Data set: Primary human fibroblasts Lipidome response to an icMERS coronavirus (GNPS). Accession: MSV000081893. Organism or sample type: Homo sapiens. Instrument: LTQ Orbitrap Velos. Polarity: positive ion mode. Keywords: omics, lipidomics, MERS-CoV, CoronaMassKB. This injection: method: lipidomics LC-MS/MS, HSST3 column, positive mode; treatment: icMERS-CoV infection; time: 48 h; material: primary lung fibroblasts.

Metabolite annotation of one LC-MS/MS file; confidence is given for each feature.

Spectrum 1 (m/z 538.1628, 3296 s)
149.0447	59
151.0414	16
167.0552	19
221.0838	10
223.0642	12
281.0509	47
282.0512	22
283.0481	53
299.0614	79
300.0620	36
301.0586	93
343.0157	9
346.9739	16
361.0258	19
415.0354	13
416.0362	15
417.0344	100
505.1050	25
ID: Not annotated.

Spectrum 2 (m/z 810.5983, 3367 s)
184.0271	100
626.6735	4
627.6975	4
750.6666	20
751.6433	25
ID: Ion formula C46H85NO8P+; adduct and structure open.
Fragment ions: m/z 184.0271 C8H9O3P+•

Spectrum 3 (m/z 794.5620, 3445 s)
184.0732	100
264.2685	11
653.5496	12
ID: Ion formula C45H81NO8P+; adduct and structure open.
Fragment ions: m/z 653.5496 C43H73O4+ | m/z 264.2685 C18H34N+ | m/z 184.0732 C5H15NO4P+

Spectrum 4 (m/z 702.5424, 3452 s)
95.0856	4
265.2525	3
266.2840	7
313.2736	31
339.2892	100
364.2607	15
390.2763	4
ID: Ion formula C39H77NO7P+; adduct and structure open. Class: Glycerophospholipids.
Fragment ions: m/z 390.2763 C20H41NO4P+ | m/z 364.2607 C18H39NO4P+ | m/z 339.2892 C21H39O3+ | m/z 313.2736 C19H37O3+ | m/z 266.2840 C18H36N+

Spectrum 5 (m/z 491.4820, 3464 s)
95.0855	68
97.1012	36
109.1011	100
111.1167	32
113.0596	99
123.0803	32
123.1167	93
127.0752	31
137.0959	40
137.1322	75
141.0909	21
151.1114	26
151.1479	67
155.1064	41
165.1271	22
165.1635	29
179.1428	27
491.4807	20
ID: Best ion formula, uncertain: C33H63O2+.
Fragment ions: m/z 491.4807 C33H63O2+ (precursor) | m/z 179.1428 C12H19O+ | m/z 165.1635 C12H21+ | m/z 165.1271 C11H17O+ | m/z 155.1064 C9H15O2+ | m/z 151.1479 C11H19+ | m/z 151.1114 C10H15O+ | m/z 141.0909 C8H13O2+ | m/z 137.1322 C10H17+ | m/z 137.0959 C9H13O+ | m/z 127.0752 C7H11O2+ | m/z 123.1167 C9H15+ | m/z 123.0803 C8H11O+ | m/z 113.0596 C6H9O2+ | m/z 111.1167 C8H15+ | m/z 109.1011 C8H13+ | m/z 97.1012 C7H13+ | m/z 95.0855 C7H11+

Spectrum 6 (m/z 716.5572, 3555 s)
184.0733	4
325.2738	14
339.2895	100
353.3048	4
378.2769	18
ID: C40H79NO7P+; most likely C40H78NO7P as [M+H]+. No structure assigned.
Fragment ions: m/z 353.3048 C22H41O3+ | m/z 339.2895 C21H39O3+ | m/z 325.2738 C20H37O3+

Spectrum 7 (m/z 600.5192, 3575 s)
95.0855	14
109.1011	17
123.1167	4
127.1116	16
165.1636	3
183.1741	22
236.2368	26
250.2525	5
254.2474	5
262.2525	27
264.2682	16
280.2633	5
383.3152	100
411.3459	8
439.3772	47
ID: Ion formula C35H70NO6+; adduct and structure open.
Fragment ions: m/z 439.3772 C27H51O4+ | m/z 411.3459 C25H47O4+ | m/z 383.3152 C23H43O4+ | m/z 280.2633 C18H34NO+ | m/z 264.2682 C18H34N+ | m/z 262.2525 C18H32N+ | m/z 254.2474 C16H32NO+ | m/z 250.2525 C17H32N+ | m/z 236.2368 C16H30N+ | m/z 183.1741 C12H23O+ | m/z 127.1116 C8H15O+ | m/z 123.1167 C9H15+ | m/z 109.1011 C8H13+ | m/z 95.0855 C7H11+

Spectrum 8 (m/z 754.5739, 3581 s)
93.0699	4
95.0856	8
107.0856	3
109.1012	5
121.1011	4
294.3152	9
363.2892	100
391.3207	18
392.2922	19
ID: Ion formula C43H81NO7P+; adduct and structure open.
Fragment ions: m/z 391.3207 C25H43O3+ | m/z 363.2892 C23H39O3+ | m/z 294.3152 C20H40N+ | m/z 121.1011 C9H13+ | m/z 109.1012 C8H13+ | m/z 95.0856 C7H11+

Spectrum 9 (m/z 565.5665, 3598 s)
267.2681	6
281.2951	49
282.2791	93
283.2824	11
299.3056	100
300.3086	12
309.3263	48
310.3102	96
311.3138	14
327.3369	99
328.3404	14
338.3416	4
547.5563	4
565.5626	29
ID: C36H73N2O2+; most likely C36H72N2O2 as [M+H]+. No structure assigned. Class: Fatty Acyls.
Fragment ions: m/z 565.5626 C36H73N2O2+ (precursor) | m/z 547.5563 C36H71N2O+ | m/z 338.3416 C22H44NO+ | m/z 327.3369 C20H43N2O+ | m/z 310.3102 C20H40NO+ | m/z 309.3263 C20H41N2+ | m/z 299.3056 C18H39N2O+ | m/z 282.2791 C18H36NO+ | m/z 281.2951 C18H37N2+ | m/z 267.2681 C18H35O+
Ranked candidates for C36H72N2O2 [M+H]+: N-[2-(hexadecanoylamino)ethyl]octadecanamide, CCCCCCCCCCCCCCCCCC(=O)NCCNC(=O)CCCCCCCCCCCCCCC, p=0.53 | not listed, p=0.47

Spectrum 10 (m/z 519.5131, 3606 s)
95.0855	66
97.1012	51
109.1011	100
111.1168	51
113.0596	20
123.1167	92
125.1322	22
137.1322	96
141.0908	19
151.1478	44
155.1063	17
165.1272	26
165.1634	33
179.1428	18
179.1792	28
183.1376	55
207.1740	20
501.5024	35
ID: Best ion formula, uncertain: C35H67O2+.
Fragment ions: m/z 501.5024 C35H65O+ | m/z 207.1740 C14H23O+ | m/z 183.1376 C11H19O2+ | m/z 179.1792 C13H23+ | m/z 179.1428 C12H19O+ | m/z 165.1634 C12H21+ | m/z 165.1272 C11H17O+ | m/z 155.1063 C9H15O2+ | m/z 151.1478 C11H19+ | m/z 141.0908 C8H13O2+ | m/z 137.1322 C10H17+ | m/z 125.1322 C9H17+ | m/z 123.1167 C9H15+ | m/z 113.0596 C6H9O2+ | m/z 111.1168 C8H15+ | m/z 109.1011 C8H13+ | m/z 97.1012 C7H13+ | m/z 95.0855 C7H11+

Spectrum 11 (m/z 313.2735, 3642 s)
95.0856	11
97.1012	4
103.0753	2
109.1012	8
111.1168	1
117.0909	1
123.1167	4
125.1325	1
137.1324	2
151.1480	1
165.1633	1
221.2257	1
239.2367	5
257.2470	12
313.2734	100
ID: Ion formula C19H37O3+; adduct and structure open.
Fragment ions: m/z 313.2734 C19H37O3+ (precursor) | m/z 257.2470 C16H33O2+ | m/z 239.2367 C16H31O+ | m/z 221.2257 C16H29+ | m/z 165.1633 C12H21+ | m/z 151.1480 C11H19+ | m/z 137.1324 C10H17+ | m/z 125.1325 C9H17+ | m/z 123.1167 C9H15+ | m/z 117.0909 C6H13O2+ | m/z 111.1168 C8H15+ | m/z 109.1012 C8H13+ | m/z 103.0753 C5H11O2+ | m/z 97.1012 C7H13+ | m/z 95.0856 C7H11+

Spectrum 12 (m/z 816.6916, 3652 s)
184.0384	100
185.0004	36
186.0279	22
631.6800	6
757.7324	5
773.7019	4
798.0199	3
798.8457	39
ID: No confident match or formula.

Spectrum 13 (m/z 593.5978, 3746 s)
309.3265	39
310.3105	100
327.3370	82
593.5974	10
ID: C38H77N2O2+; most likely C38H76N2O2 as [M+H]+. No structure assigned. Class: Fatty Acyls.
Fragment ions: m/z 593.5974 C38H77N2O2+ (precursor) | m/z 327.3370 C20H43N2O+ | m/z 310.3105 C20H40NO+ | m/z 309.3265 C20H41N2+
Ranked candidates for C38H76N2O2 [M+H]+: CCCCCCCCCCCCCCCCCC(=O)NCCNC(=O)CCCCCCCCCCCCCCCCC, p=0.55 | not listed, p=0.45

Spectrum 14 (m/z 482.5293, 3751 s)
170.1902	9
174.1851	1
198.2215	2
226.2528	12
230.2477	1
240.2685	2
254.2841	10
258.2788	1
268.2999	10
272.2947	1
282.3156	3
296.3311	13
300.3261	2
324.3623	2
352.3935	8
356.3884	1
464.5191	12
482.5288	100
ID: C32H68NO+; most likely C32H67NO as [M+H]+. No structure assigned.
Fragment ions: m/z 482.5288 C32H68NO+ (precursor) | m/z 464.5191 C32H66N+ | m/z 356.3884 C23H50NO+ | m/z 352.3935 C24H50N+ | m/z 324.3623 C22H46N+ | m/z 300.3261 C19H42NO+ | m/z 296.3311 C20H42N+ | m/z 282.3156 C19H40N+ | m/z 272.2947 C17H38NO+ | m/z 268.2999 C18H38N+ | m/z 258.2788 C16H36NO+ | m/z 254.2841 C17H36N+ | m/z 240.2685 C16H34N+ | m/z 230.2477 C14H32NO+ | m/z 226.2528 C15H32N+ | m/z 198.2215 C13H28N+ | m/z 174.1851 C10H24NO+ | m/z 170.1902 C11H24N+
Ranked candidates for C32H67NO [M+H]+: CCCCCCCCCCCCCCCCCC[NH+]([O-])CCCCCCCCCCCCCC (in silico), p=0.07 | N,N-dihexadecylhydroxylamine, CCCCCCCCCCCCCCCCN(O)CCCCCCCCCCCCCCCC, p=0.06 | not listed, p=0.87

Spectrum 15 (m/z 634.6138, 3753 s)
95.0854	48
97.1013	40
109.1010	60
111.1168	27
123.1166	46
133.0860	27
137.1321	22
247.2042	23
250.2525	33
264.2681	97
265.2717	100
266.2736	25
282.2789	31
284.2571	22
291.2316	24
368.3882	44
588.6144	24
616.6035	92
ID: Cer 41:2;O2, C41H79NO3, [M+H]+; ceramide by its class-specific fragments.
Fragment ions: m/z 616.6035 C41H78NO2+ | m/z 368.3882 C24H50NO+ | m/z 291.2316 C19H31O2+ | m/z 284.2571 C17H34NO2+ | m/z 282.2789 C18H36NO+ | m/z 264.2681 C18H34N+ | m/z 250.2525 C17H32N+ | m/z 247.2042 C17H27O+ | m/z 137.1321 C10H17+ | m/z 123.1166 C9H15+ | m/z 111.1168 C8H15+ | m/z 109.1010 C8H13+ | m/z 97.1013 C7H13+ | m/z 95.0854 C7H11+

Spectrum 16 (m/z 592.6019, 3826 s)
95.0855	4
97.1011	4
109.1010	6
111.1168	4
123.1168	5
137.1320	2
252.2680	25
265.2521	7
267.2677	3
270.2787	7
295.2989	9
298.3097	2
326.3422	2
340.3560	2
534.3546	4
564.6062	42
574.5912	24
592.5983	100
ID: Ion formula C39H78NO2+; adduct and structure open.
Fragment ions: m/z 592.5983 C39H78NO2+ (precursor) | m/z 574.5912 C39H76NO+ | m/z 564.6062 C38H78NO+ | m/z 340.3560 C22H46NO+ | m/z 326.3422 C21H44NO+ | m/z 298.3097 C19H40NO+ | m/z 295.2989 C20H39O+ | m/z 270.2787 C17H36NO+ | m/z 267.2677 C18H35O+ | m/z 265.2521 C18H33O+ | m/z 252.2680 C17H34N+ | m/z 137.1320 C10H17+ | m/z 123.1168 C9H15+ | m/z 111.1168 C8H15+ | m/z 109.1010 C8H13+ | m/z 97.1011 C7H13+ | m/z 95.0855 C7H11+

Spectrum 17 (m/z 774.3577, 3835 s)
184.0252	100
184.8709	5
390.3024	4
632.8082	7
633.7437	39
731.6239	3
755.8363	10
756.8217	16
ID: No annotation.

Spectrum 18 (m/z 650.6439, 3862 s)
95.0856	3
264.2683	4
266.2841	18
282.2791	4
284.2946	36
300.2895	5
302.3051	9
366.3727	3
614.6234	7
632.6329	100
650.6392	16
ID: Ion formula C42H84NO3+; adduct and structure open. Class: Sphingolipids.
Fragment ions: m/z 650.6392 C42H84NO3+ (precursor) | m/z 632.6329 C42H82NO2+ | m/z 614.6234 C42H80NO+ | m/z 302.3051 C18H40NO2+ | m/z 300.2895 C18H38NO2+ | m/z 284.2946 C18H38NO+ | m/z 266.2841 C18H36N+

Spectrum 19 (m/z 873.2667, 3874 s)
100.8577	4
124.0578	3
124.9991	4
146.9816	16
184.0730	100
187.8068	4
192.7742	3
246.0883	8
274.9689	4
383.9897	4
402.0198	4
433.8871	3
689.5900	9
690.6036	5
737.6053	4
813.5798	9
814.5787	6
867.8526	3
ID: Unassigned.

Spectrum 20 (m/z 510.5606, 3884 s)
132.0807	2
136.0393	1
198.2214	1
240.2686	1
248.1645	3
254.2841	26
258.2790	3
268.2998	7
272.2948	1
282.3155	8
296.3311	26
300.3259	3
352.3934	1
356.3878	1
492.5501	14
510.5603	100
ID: C34H72NO+; most likely C34H71NO as [M+H]+. No structure assigned. Class: Organonitrogen compounds.
Fragment ions: m/z 510.5603 C34H72NO+ (precursor) | m/z 492.5501 C34H70N+ | m/z 352.3934 C24H50N+ | m/z 300.3259 C19H42NO+ | m/z 296.3311 C20H42N+ | m/z 282.3155 C19H40N+ | m/z 268.2998 C18H38N+ | m/z 258.2790 C16H36NO+ | m/z 254.2841 C17H36N+ | m/z 198.2214 C13H28N+
